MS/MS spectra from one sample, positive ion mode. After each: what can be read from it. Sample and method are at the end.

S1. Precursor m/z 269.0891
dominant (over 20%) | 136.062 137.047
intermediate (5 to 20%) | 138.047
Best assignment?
Inosine, O=c1nc[nH]c2c1ncn2C1OC(CO)C(O)C1O; C10H12N4O5, [M+H]+. No standard was run. Class: Purine nucleosides. Confidence 0.91. RT 0.3 min.
Possible structures for C10H12N4O5 [M+H]+ (probability): 0.91 Inosine, O=c1nc[nH]c2c1ncn2C1OC(CO)C(O)C1O; 0.09 other
Peak assignments: 137.047 = C5H5N4O+ (C5H8O4 lost); 136.062 = C4H10NO4+ (C6H3N3O lost)

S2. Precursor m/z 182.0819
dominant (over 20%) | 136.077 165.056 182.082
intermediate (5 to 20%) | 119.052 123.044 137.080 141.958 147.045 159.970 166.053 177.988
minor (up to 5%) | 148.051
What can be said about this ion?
Putatively Tyrosine (C9H11NO3, [M+H]+): NC(Cc1ccc(O)cc1)C(=O)O. RT 0.5 min.
Peak assignments: 182.082 = C9H12NO3+ (precursor); 165.056 = C9H9O3+ (NH3 lost); 136.077 = C8H10NO+ (CH2O2 lost); 123.044 = C7H7O2+ (C2H5NO lost)

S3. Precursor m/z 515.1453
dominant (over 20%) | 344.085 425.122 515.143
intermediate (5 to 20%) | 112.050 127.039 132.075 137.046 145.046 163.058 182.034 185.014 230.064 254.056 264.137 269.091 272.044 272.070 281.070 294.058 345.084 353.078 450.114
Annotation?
Level 4: C17H25F2N4O12+. RT 0.6 min.
Peak assignments: 515.143 = C17H25F2N4O12+ (precursor); 145.046 = C7H7F2O+; 112.050 = C4H6N3O+

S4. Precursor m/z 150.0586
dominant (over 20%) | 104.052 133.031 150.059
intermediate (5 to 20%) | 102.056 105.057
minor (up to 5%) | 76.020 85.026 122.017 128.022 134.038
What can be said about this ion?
Methionine, CSCCC(N)C(=O)O; C5H11NO2S, [M+H]+. No standard was run. Confidence 0.91. RT 0.4 min.
Possible structures for C5H11NO2S [M+H]+ (probability): 0.91 Methionine, CSCCC(N)C(=O)O; 0.09 other
Peak assignments: 150.059 = C5H12NO2S+ (precursor); 133.031 = C5H9O2S+ (NH3 lost); 104.052 = C4H10NS+ (CH2O2 lost); 102.056 = C4H8NO2+ (CH4S lost); 76.020 = C2H6NS+ (C3H6O2 lost)

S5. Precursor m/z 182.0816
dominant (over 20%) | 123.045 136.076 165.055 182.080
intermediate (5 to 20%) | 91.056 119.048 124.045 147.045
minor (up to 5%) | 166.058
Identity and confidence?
[M+H]+, C9H11NO3, NC(Cc1ccc(O)cc1)C(=O)O, Tyrosine [level 2]. Belongs to Organic acids and derivatives > Carboxylic acids and derivatives. RT 0.4 min.
Peak assignments: 182.080 = C9H12NO3+ (precursor); 165.055 = C9H9O3+ (NH3 lost); 147.045 = C9H7O2+ (H2O + NH3 lost); 136.076 = C8H10NO+ (CH2O2 lost); 123.045 = C7H7O2+ (C2H5NO lost)

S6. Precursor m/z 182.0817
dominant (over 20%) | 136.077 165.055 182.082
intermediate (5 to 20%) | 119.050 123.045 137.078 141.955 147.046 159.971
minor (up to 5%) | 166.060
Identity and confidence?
C9H11NO3, seen as [M+H]+. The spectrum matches Tyrosine, C(c1ccc(O)cc1)C(N)C(=O)O (MSI level 2). (Carboxylic acids and derivatives). RT 0.6 min.
Peak assignments: 182.082 = C9H12NO3+ (precursor); 165.055 = C9H9O3+ (NH3 lost); 136.077 = C8H10NO+ (CH2O2 lost); 123.045 = C7H7O2+ (C2H5NO lost); 119.050 = C8H7O+ (CH5NO2 lost)

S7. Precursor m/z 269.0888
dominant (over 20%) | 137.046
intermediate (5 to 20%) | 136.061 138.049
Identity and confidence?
Inosine, O=c1nc[nH]c2c1ncn2C1OC(CO)C(O)C1O; C10H12N4O5, [M+H]+. No standard was run. Class: Purine nucleosides. Confidence 0.91. RT 0.4 min.
Possible structures for C10H12N4O5 [M+H]+ (probability): 0.91 Inosine, O=c1nc[nH]c2c1ncn2C1OC(CO)C(O)C1O; 0.09 other
Peak assignments: 137.046 = C5H5N4O+ (C5H8O4 lost); 136.061 = C4H10NO4+ (C6H3N3O lost)

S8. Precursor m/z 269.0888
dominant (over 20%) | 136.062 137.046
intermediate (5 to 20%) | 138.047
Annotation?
Inosine, O=c1nc[nH]c2c1ncn2C1OC(CO)C(O)C1O; C10H12N4O5, [M+H]+. No standard was run. Class: Purine nucleosides. Confidence 0.91. RT 0.4 min.
Possible structures for C10H12N4O5 [M+H]+ (probability): 0.91 Inosine, O=c1nc[nH]c2c1ncn2C1OC(CO)C(O)C1O; 0.09 other
Peak assignments: 137.046 = C5H5N4O+ (C5H8O4 lost); 136.062 = C4H10NO4+ (C6H3N3O lost)

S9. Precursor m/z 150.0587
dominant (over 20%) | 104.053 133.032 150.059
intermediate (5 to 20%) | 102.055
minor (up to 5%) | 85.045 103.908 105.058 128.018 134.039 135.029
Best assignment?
Methionine, CSCCC(N)C(=O)O; C5H11NO2S, [M+H]+. No standard was run. Confidence 0.90. RT 0.3 min.
Possible structures for C5H11NO2S [M+H]+ (probability): 0.90 Methionine, CSCCC(N)C(=O)O; 0.10 other
Peak assignments: 150.059 = C5H12NO2S+ (precursor); 133.032 = C5H9O2S+ (NH3 lost); 104.053 = C4H10NS+ (CH2O2 lost); 102.055 = C4H8NO2+ (CH4S lost)

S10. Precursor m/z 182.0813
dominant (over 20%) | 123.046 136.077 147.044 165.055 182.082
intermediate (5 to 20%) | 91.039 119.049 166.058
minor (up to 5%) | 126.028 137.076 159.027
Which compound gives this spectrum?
[M+H]+, C9H11NO3, NC(Cc1ccc(O)cc1)C(=O)O, Tyrosine [level 2]. Belongs to Carboxylic acids and derivatives. RT 0.4 min.
Peak assignments: 182.082 = C9H12NO3+ (precursor); 165.055 = C9H9O3+ (NH3 lost); 147.044 = C9H7O2+ (H2O + NH3 lost); 136.077 = C8H10NO+ (CH2O2 lost); 119.049 = C8H7O+ (CH5NO2 lost)

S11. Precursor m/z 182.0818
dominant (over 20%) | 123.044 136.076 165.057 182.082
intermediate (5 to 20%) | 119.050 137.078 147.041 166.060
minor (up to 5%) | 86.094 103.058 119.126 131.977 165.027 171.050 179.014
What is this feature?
Level 2: Tyrosine | C9H11NO3 | [M+H]+ | NC(Cc1ccc(O)cc1)C(=O)O. RT 0.3 min.
Peak assignments: 182.082 = C9H12NO3+ (precursor); 136.076 = C8H10NO+ (CH2O2 lost); 123.044 = C7H7O2+ (C2H5NO lost); 119.050 = C8H7O+ (CH5NO2 lost)

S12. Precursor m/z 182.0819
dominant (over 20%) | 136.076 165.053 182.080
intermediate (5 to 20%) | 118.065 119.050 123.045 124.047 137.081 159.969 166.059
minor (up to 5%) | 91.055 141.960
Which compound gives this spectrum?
[M+H]+ of Tyrosine (C9H11NO3); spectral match. NC(Cc1ccc(O)cc1)C(=O)O. (Organic acids and derivatives > Carboxylic acids and derivatives). RT 0.5 min.
Peak assignments: 182.080 = C9H12NO3+ (precursor); 165.053 = C9H9O3+ (NH3 lost); 136.076 = C8H10NO+ (CH2O2 lost); 123.045 = C7H7O2+ (C2H5NO lost); 119.050 = C8H7O+ (CH5NO2 lost); 91.055 = C7H7+ (C2H5NO3 lost)

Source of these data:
Species: Mus musculus
Mass spectrometer: Bruker impact HD (Q-TOF)
Time: embryonic day 17.5
Material: fetal liver
Data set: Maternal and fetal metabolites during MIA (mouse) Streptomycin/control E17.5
